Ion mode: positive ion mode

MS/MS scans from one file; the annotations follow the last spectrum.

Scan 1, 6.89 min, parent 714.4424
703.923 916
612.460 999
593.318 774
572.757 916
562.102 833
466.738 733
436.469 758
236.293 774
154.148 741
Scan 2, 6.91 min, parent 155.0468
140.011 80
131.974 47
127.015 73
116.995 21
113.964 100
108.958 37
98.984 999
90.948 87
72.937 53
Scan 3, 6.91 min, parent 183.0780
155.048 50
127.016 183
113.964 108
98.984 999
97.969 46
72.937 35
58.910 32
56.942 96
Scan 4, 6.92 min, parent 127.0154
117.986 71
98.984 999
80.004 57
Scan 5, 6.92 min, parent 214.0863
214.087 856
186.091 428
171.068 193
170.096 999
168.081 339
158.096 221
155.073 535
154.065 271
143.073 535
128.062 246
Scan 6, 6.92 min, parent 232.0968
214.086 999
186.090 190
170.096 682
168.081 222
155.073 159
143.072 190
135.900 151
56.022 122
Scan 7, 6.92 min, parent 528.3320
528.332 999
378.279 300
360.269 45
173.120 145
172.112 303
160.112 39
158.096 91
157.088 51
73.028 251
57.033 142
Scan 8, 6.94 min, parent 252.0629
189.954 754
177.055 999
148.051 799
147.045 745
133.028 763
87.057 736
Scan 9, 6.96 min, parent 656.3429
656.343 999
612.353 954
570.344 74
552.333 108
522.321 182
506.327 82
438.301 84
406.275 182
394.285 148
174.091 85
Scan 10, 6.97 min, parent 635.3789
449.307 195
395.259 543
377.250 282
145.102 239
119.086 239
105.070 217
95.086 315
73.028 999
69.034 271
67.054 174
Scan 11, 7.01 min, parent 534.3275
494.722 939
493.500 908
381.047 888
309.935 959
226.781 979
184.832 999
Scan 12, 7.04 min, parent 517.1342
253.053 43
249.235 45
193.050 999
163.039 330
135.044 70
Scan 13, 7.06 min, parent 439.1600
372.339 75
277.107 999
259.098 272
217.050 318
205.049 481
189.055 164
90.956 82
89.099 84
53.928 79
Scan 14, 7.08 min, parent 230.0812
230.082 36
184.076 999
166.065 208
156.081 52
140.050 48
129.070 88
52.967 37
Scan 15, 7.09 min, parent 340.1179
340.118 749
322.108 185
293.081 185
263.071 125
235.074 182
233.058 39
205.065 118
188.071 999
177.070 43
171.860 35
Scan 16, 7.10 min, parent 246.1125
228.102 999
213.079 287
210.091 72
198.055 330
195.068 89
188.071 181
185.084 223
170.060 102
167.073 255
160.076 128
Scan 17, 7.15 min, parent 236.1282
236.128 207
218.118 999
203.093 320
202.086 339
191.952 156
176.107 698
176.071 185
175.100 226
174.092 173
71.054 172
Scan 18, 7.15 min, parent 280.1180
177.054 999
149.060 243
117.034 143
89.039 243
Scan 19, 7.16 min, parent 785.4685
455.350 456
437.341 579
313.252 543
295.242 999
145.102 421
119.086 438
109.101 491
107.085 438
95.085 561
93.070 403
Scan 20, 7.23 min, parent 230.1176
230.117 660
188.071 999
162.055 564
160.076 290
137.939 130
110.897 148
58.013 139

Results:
1 (714.4424): No annotation.
2 (155.0468): The ion is C4H12O4P+. Class: Organic phosphoric acids and derivatives. Possibly formed in the source.
Peak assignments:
- m/z 98.984 H4O4P+ (loss of C4H8)
- m/z 127.015 C2H8O4P+ (loss of C2H4)
3 (183.0780): Best structure, with high confidence: Triethyl phosphate, CCOP(=O)(OCC)OCC (C6H15O4P, [M+H]+). Class: Organic phosphoric acids and derivatives.
Chance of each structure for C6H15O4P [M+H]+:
- Triethyl phosphate, CCOP(=O)(OCC)OCC, p=0.95
- other, p=0.05
Peak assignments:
- m/z 98.984 H4O4P+ (loss of C6H12)
- m/z 127.016 C2H8O4P+ (loss of C4H8)
- m/z 155.048 C4H12O4P+ (loss of C2H4)
4 (127.0154): The ion is C2H8O4P+. Possibly formed in the source. Estimated probability 1.00.
Peak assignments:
- m/z 98.984 H4O4P+ (loss of C2H4)
5 (214.0863): The ion is C13H12NO2+.
Peak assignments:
- m/z 128.062 C10H8+•
- m/z 143.073 C10H9N+•
- m/z 154.065 C11H8N+ (loss of C2H4O2)
- m/z 155.073 C11H9N+•
- m/z 158.096 C11H12N+ (loss of C2O2)
- m/z 168.081 C12H10N+ (loss of CH2O2)
- m/z 170.096 C12H12N+ (loss of CO2)
- m/z 171.068 C11H9NO+•
- m/z 186.091 C12H12NO+ (loss of CO)
- m/z 214.087 C13H12NO2+ precursor
6 (232.0968): C13H14NO3+; most likely C13H13NO3 as [M+H]+. No structure assigned.
Peak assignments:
- m/z 143.072 C10H9N+•
- m/z 155.073 C11H9N+•
- m/z 168.081 C12H10N+ (loss of CH2O2 + H2O)
- m/z 170.096 C12H12N+ (loss of CH2O3)
- m/z 186.090 C12H12NO+ (loss of CH2O2)
- m/z 214.086 C13H12NO2+ (loss of H2O)
7 (528.3320): Formula only (level 4): ion C31H46NO6+; adduct uncertain.
Peak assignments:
- m/z 57.033 C3H5O+
- m/z 73.028 C3H5O2+
- m/z 157.088 C11H11N+•
- m/z 158.096 C11H12N+
- m/z 160.112 C11H14N+
- m/z 172.112 C12H14N+
- m/z 173.120 C12H15N+•
- m/z 360.269 C26H34N+
- m/z 378.279 C26H36NO+
- m/z 528.332 C31H46NO6+ precursor
8 (252.0629): Unassigned.
9 (656.3429): Not annotated.
10 (635.3789): The ion is C35H55O10+.
Peak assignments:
- m/z 67.054 C5H7+
- m/z 69.034 C4H5O+
- m/z 73.028 C3H5O2+
- m/z 95.086 C7H11+
- m/z 105.070 C8H9+
- m/z 119.086 C9H11+
- m/z 145.102 C11H13+
- m/z 395.259 C26H35O3+
11 (534.3275): No annotation.
12 (517.1342): The ion is C25H25O12+. Estimated probability 0.99.
Peak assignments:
- m/z 135.044 C8H7O2+
- m/z 163.039 C9H7O3+
- m/z 193.050 C10H9O4+
13 (439.1600): C21H27O10+; most likely C21H26O10 as [M+H]+. No structure assigned.
Peak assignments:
- m/z 189.055 C11H9O3+
- m/z 205.049 C11H9O4+
- m/z 217.050 C12H9O4+
- m/z 277.107 C15H17O5+
14 (230.0812): Level 4: C13H11NO3 | [M+H]+.
Peak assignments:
- m/z 129.070 C10H9+
- m/z 140.050 C10H6N+ (loss of C3H6O3)
- m/z 156.081 C11H10N+ (loss of C2H2O3)
- m/z 166.065 C12H8N+ (loss of CH2O2 + H2O)
- m/z 184.076 C12H10NO+ (loss of CH2O2)
- m/z 230.082 C13H12NO3+ precursor
15 (340.1179): The ion is C19H18NO5+. Estimated probability 0.99.
Peak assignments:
- m/z 177.070 C14H9+
- m/z 188.071 C11H10NO2+
- m/z 205.065 C15H9O+
- m/z 235.074 C16H11O2+
- m/z 263.071 C17H11O3+ (loss of C2H7NO2)
- m/z 293.081 C18H13O4+ (loss of CH5NO)
- m/z 340.118 C19H18NO5+ precursor
16 (246.1125): The ion is C14H16NO3+.
Peak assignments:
- m/z 160.076 C10H10NO+ (loss of C4H6O2)
- m/z 167.073 C12H9N+•
- m/z 170.060 C11H8NO+ (loss of C3H8O2)
- m/z 185.084 C12H11NO+•
- m/z 188.071 C11H10NO2+ (loss of C3H6O)
- m/z 198.055 C12H8NO2+ (loss of C2H8O)
- m/z 210.091 C14H12NO+ (loss of 2 H2O)
- m/z 213.079 C13H11NO2+•
- m/z 228.102 C14H14NO2+ (loss of H2O)
17 (236.1282): C13H18NO3+; most likely C13H17NO3 as [M+H]+. No structure assigned. Estimated probability 0.86.
Chance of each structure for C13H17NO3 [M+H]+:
- CCC1CC(=NO)c2cc(OC)c(OC)cc21, p=0.06
- COc1cc2c(cc1OC)C(=NO)CCCC2, p=0.04
- other, p=0.90
Peak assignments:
- m/z 174.092 C11H12NO+ (loss of C2H6O2)
- m/z 175.100 C11H13NO+•
- m/z 176.071 C10H10NO2+ (loss of C3H8O)
- m/z 176.107 C11H14NO+ (loss of C2H4O2)
- m/z 202.086 C12H12NO2+ (loss of CH6O)
- m/z 218.118 C13H16NO2+ (loss of H2O)
- m/z 236.128 C13H18NO3+ precursor
18 (280.1180): The ion is C14H18NO5+. Estimated probability 1.00.
Peak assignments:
- m/z 89.039 C7H5+
- m/z 117.034 C8H5O+
- m/z 149.060 C9H9O2+
- m/z 177.054 C10H9O3+
19 (785.4685): The ion is C41H69O14+.
Peak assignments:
- m/z 93.070 C7H9+
- m/z 95.085 C7H11+
- m/z 107.085 C8H11+
- m/z 109.101 C8H13+
- m/z 119.086 C9H11+
- m/z 145.102 C11H13+
- m/z 295.242 C22H31+
- m/z 313.252 C22H33O+
- m/z 437.341 C30H45O2+
20 (230.1176): The ion is C14H16NO2+. Class: Indoles and derivatives. Estimated probability 1.00.
Peak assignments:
- m/z 160.076 C10H10NO+ (loss of C4H6O)
- m/z 162.055 C9H8NO2+ (loss of C5H8)
- m/z 188.071 C11H10NO2+ (loss of C3H6)
- m/z 230.117 C14H16NO2+ precursor
